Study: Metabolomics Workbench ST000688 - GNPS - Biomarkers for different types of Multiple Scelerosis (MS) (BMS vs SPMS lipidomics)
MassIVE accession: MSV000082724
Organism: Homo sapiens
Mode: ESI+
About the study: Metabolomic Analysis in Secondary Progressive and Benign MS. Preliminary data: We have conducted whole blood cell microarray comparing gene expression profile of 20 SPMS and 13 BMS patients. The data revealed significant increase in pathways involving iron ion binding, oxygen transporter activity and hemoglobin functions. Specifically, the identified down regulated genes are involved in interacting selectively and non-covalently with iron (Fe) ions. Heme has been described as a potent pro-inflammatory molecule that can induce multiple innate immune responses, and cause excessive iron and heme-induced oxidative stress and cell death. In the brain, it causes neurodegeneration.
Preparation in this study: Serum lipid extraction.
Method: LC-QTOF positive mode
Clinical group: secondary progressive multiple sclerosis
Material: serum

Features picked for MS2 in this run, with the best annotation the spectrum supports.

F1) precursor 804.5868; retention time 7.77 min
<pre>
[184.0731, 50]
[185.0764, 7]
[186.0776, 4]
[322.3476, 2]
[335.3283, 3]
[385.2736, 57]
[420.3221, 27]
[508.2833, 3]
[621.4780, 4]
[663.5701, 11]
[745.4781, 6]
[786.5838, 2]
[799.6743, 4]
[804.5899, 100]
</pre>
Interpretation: Fragment formulas: 420.3221 C22H47NO4P+, 385.2736 C25H37O3+, 184.0731 C5H15NO4P+. The ion is C47H83NO7P+. Class: Glycerophospholipids. (p = 0.95)

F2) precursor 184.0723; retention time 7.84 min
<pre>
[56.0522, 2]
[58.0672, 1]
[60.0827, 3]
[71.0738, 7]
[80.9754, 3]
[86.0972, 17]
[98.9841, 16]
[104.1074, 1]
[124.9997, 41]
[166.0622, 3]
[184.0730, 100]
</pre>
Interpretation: Fragment formulas: 124.9997 C2H6O4P+, 86.0972 C5H12N+. The ion is C5H15NO4P+. (p = 1.00)

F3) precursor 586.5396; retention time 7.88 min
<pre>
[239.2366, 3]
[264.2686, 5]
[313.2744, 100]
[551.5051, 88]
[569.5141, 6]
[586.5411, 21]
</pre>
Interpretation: Fragments are those of a diacylglycerol. Mass fits DG 16:0_16:0, C35H68O5, as [M+NH4]+.

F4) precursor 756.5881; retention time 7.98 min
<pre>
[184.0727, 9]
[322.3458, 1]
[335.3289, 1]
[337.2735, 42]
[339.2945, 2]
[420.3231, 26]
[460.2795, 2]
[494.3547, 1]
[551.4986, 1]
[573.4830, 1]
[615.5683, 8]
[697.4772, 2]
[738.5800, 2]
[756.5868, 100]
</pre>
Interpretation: Peaks explained: 738.5800 C43H81NO6P+, 615.5683 C41H75O3+, 420.3231 C22H47NO4P+, 337.2735 C21H37O3+, 184.0727 C5H15NO4P+. The ion is C43H83NO7P+. Class: Glycerophospholipids. (p = 1.00)

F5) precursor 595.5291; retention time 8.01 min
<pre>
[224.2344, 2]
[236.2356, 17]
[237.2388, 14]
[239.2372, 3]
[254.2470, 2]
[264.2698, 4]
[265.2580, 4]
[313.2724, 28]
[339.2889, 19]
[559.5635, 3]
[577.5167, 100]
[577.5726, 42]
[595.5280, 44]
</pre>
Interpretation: Likely formula C37H70O5 ([M+H]+, ion C37H71O5+). Class: Glycerolipids. (p = 1.00)

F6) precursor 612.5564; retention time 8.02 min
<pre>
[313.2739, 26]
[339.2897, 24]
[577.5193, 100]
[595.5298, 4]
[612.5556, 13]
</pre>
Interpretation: Fragment formulas: 577.5193 C37H69O4+, 339.2897 C21H39O3+, 313.2739 C19H37O3+. diacylglycerol; DG 16:0_18:1; C37H70O5; [M+NH4]+.

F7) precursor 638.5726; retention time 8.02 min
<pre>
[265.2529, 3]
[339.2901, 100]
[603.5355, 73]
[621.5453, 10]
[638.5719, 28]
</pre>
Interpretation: Main product ions: 621.5453 C39H73O5+, 603.5355 C39H71O4+, 339.2901 C21H39O3+. diacylglycerol; DG 18:1_18:1; C39H72O5; [M+NH4]+.

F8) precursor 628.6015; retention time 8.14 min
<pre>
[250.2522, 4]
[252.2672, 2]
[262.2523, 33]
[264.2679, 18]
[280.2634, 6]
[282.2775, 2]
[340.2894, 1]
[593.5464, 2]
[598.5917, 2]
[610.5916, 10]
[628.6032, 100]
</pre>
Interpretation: Fragments: 610.5916 C42H76NO+, 282.2775 C18H36NO+, 280.2634 C18H34NO+, 264.2679 C18H34N+, 262.2523 C18H32N+, 250.2522 C17H32N+. The ion is C42H78NO2+. (p = 0.99)

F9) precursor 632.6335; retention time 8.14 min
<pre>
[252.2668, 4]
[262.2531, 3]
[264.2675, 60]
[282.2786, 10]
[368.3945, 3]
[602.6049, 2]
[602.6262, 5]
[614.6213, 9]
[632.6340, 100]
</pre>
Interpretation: Peaks explained: 282.2786 C18H36NO+, 264.2675 C18H34N+. Level 3: Cer 18:1;O2/24:0 | C42H83NO3 | [M+H-H2O]+.

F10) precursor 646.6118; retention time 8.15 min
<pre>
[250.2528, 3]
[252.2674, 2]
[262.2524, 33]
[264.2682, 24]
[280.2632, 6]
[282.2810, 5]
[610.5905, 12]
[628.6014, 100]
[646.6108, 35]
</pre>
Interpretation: Fragments: 628.6014 C42H78NO2+, 262.2524 C18H32N+. Likely formula C42H79NO3 ([M+H]+, ion C42H80NO3+). Class: Sphingolipids. (p = 0.99)

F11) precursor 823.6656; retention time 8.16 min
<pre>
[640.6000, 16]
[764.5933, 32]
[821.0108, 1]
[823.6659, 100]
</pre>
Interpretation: Lipid SM 41:1;O2 (C46H93N2O6P, [M+Na]+); chains and positions are not fixed. (p = 0.95)

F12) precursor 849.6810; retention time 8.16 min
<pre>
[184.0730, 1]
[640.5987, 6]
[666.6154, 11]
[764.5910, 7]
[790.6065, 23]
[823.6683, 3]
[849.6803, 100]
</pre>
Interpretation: Main product ions: 790.6065 C45H86NNaO6P+, 764.5910 C43H84NNaO6P+. Lipid SM 43:2;O2 (C48H95N2O6P, [M+Na]+); chains and positions are not fixed. (p = 0.95)

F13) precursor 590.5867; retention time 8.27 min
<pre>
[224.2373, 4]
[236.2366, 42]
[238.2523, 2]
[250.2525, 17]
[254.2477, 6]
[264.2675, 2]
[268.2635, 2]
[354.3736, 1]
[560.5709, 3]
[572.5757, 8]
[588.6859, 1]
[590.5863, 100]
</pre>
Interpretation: Assigned ions: 572.5757 C39H74NO+, 254.2477 C16H32NO+, 250.2525 C17H32N+, 236.2366 C16H30N+. The ion is C39H76NO2+. (p = 0.99)

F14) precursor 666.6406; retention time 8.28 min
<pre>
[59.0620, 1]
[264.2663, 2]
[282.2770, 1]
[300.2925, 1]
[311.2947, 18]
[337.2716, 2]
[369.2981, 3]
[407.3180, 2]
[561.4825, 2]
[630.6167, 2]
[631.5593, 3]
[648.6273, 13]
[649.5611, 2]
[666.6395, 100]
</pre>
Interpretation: Peaks explained: 648.6273 C42H82NO3+, 311.2947 C20H39O2+. Likely formula C42H83NO4 ([M+H]+, ion C42H84NO4+). Class: Sphingolipids. (p = 0.94)

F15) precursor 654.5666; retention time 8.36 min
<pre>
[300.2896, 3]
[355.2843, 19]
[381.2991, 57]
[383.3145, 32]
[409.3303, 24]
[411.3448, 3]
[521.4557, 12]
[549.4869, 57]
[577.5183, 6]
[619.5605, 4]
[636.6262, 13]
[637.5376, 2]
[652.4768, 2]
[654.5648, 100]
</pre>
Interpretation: Fragment formulas: 549.4869 C35H65O4+, 521.4557 C33H61O4+, 409.3303 C25H45O4+, 383.3145 C23H43O4+, 381.2991 C23H41O4+, 355.2843 C21H39O4+. Lipid: TG 36:1 (C39H72O6, [M+NH4]+).

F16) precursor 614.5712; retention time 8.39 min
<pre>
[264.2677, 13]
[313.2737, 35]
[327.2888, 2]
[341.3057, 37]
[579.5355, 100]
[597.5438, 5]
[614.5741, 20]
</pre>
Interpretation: Main product ions: 597.5438 C37H73O5+, 579.5355 C37H71O4+, 341.3057 C21H41O3+, 313.2737 C19H37O3+, 264.2677 C18H34N+. DG 16:0_18:0, C37H72O5, [M+NH4]+; diacylglycerol by its class-specific fragments.

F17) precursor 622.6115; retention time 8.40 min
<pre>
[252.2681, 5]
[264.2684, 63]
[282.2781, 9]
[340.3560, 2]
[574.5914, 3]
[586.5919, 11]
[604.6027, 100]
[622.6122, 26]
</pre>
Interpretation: Fragment formulas: 604.6027 C40H78NO2+, 264.2684 C18H34N+. ceramide; Cer 18:1;O2/22:0; C40H79NO3; [M+H]+.

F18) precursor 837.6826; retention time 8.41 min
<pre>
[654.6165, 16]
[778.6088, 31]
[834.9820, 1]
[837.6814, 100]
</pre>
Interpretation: Lipid SM 42:1;O2 (C47H95N2O6P, [M+Na]+); chains and positions are not fixed. (p = 0.94)

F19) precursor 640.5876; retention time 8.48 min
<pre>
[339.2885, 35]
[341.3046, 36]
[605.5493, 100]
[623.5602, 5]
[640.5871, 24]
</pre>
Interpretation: Main product ions: 605.5493 C39H73O4+, 341.3046 C21H41O3+. Head-group and chain ions give diacylglycerol: DG 18:0_18:1, C39H74O5, [M+NH4]+.

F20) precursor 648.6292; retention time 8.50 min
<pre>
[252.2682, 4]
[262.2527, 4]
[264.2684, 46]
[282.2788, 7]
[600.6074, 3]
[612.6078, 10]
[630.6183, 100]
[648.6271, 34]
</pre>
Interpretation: Main product ions: 630.6183 C42H80NO2+, 612.6078 C42H78NO+, 282.2788 C18H36NO+, 264.2684 C18H34N+, 262.2527 C18H32N+, 252.2682 C17H34N+. Cer 18:1;O2/24:1, C42H81NO3, [M+H]+; ceramide by its class-specific fragments.

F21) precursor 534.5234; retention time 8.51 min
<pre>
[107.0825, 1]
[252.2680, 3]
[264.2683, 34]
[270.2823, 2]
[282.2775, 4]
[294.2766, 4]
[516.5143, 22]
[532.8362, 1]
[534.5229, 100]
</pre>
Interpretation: Fragment formulas: 516.5143 C35H66NO+, 282.2775 C18H36NO+, 264.2683 C18H34N+, 252.2680 C17H34N+. Head-group and chain ions give ceramide: Cer 18:1;O2/17:0, C35H69NO3, [M+H-H2O]+.

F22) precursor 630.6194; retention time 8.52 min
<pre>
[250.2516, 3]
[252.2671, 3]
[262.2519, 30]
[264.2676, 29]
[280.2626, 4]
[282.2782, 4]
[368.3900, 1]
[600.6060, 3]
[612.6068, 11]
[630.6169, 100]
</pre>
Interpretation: Main product ions: 612.6068 C42H78NO+, 282.2782 C18H36NO+, 264.2676 C18H34N+, 262.2519 C18H32N+. The ion is C42H80NO2+. Class: Fatty Acyls. (p = 1.00) Co-elutes with F20, which gives this ion as a fragment: possibly formed in the source.

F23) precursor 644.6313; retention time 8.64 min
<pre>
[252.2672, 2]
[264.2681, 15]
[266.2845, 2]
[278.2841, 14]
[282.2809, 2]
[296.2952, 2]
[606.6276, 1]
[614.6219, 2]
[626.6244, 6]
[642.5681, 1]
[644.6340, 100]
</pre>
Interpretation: Main product ions: 626.6244 C43H80NO+, 614.6219 C42H80NO+, 296.2952 C19H38NO+, 278.2841 C19H36N+, 266.2845 C18H36N+, 264.2681 C18H34N+. Fragments are those of a ceramide. Mass fits Cer 43:2;O2, C43H83NO3, as [M+H-H2O]+.

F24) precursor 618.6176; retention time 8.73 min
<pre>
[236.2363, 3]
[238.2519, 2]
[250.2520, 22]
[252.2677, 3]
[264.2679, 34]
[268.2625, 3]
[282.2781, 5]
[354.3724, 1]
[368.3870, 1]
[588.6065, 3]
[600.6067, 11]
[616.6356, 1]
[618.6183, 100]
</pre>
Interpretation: Assigned ions: 600.6067 C41H78NO+, 282.2781 C18H36NO+, 268.2625 C17H34NO+, 264.2679 C18H34N+, 252.2677 C17H34N+, 250.2520 C17H32N+. The ion is C41H80NO2+. Class: Sphingolipids. (p = 1.00)

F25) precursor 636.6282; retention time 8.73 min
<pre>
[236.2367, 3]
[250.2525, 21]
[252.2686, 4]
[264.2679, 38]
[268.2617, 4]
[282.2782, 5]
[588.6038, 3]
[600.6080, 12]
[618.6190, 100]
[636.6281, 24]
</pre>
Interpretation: Fragments: 618.6190 C41H80NO2+, 264.2679 C18H34N+. Level 3: Cer 41:1;O2 | C41H81NO3 | [M+H]+.

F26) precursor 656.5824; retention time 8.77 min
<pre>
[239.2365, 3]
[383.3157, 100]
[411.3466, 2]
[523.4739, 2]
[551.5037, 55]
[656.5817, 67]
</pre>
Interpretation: Assigned ions: 551.5037 C35H67O4+, 383.3157 C23H43O4+. [M+NH4]+ of TG 36:0, C39H74O6 (rule-based lipid annotation).

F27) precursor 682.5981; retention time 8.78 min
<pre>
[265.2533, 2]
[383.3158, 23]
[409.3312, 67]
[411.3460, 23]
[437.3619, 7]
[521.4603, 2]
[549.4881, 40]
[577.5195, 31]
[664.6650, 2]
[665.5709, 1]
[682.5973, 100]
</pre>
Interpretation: Fragments: 549.4881 C35H65O4+, 409.3312 C25H45O4+. Lipid: TG 38:1 (C41H76O6, [M+NH4]+).

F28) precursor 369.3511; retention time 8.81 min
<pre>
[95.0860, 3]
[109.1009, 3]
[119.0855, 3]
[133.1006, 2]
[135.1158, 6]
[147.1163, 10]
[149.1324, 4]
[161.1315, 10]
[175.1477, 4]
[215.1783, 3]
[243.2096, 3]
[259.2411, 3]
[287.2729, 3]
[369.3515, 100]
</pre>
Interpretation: Assigned ions: 175.1477 C13H19+, 161.1315 C12H17+, 147.1163 C11H15+, 135.1158 C10H15+. The ion is C27H45+. Class: Steroids and steroid derivatives. (p = 1.00)

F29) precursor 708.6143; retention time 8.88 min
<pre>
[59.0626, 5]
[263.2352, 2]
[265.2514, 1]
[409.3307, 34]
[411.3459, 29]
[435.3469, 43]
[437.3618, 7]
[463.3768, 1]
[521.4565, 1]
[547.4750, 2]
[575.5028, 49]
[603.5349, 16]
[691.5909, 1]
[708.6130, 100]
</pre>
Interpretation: Peaks explained: 575.5028 C37H67O4+, 435.3469 C27H47O4+, 411.3459 C25H47O4+, 409.3307 C25H45O4+. triacylglycerol; TG 40:2; C43H78O6; [M+NH4]+. Sum composition; the individual chains are not resolved.

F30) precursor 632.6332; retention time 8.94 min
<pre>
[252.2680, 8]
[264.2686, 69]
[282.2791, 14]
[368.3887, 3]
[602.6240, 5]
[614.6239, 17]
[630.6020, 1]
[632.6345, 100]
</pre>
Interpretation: Fragment formulas: 614.6239 C42H80NO+, 602.6240 C41H80NO+, 368.3887 C24H50NO+, 282.2791 C18H36NO+, 264.2686 C18H34N+, 252.2680 C17H34N+. The ion is C42H82NO2+. Class: Sphingolipids. (p = 1.00)

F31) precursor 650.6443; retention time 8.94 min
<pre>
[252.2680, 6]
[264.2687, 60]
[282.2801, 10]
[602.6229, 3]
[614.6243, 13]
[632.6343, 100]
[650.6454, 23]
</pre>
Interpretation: Assigned ions: 632.6343 C42H82NO2+, 264.2687 C18H34N+. Level 3: Cer 18:1;O2/24:0 | C42H83NO3 | [M+H]+. Double-bond positions are not determined.

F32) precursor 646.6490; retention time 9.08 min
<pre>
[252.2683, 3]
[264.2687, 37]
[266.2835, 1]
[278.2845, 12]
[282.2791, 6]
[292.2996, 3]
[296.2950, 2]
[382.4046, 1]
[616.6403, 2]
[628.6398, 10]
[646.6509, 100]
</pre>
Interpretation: Fragment formulas: 628.6398 C43H82NO+, 292.2996 C20H38N+, 282.2791 C18H36NO+, 278.2845 C19H36N+, 264.2687 C18H34N+, 252.2683 C17H34N+. The ion is C43H84NO2+. Class: Sphingolipids. (p = 0.99)

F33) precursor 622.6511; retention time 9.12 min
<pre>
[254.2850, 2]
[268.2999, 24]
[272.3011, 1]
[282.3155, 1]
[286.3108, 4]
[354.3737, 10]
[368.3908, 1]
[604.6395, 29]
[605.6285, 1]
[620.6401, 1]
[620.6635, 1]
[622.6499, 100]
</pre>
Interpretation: Fragment formulas: 604.6395 C41H82NO+, 354.3737 C23H48NO+, 286.3108 C18H40NO+, 268.2999 C18H38N+. Likely formula C41H83NO2 ([M+H]+, ion C41H84NO2+). Class: Fatty Acyls. (p = 0.98).
Chance of each structure for C41H83NO2 [M+H]+: 0.19 CCCCCCCCCCCCCCCCCCCCCCC(=O)NC(C)C(O)CCCCCCCCCCCCCCC (in silico); 0.81 not listed
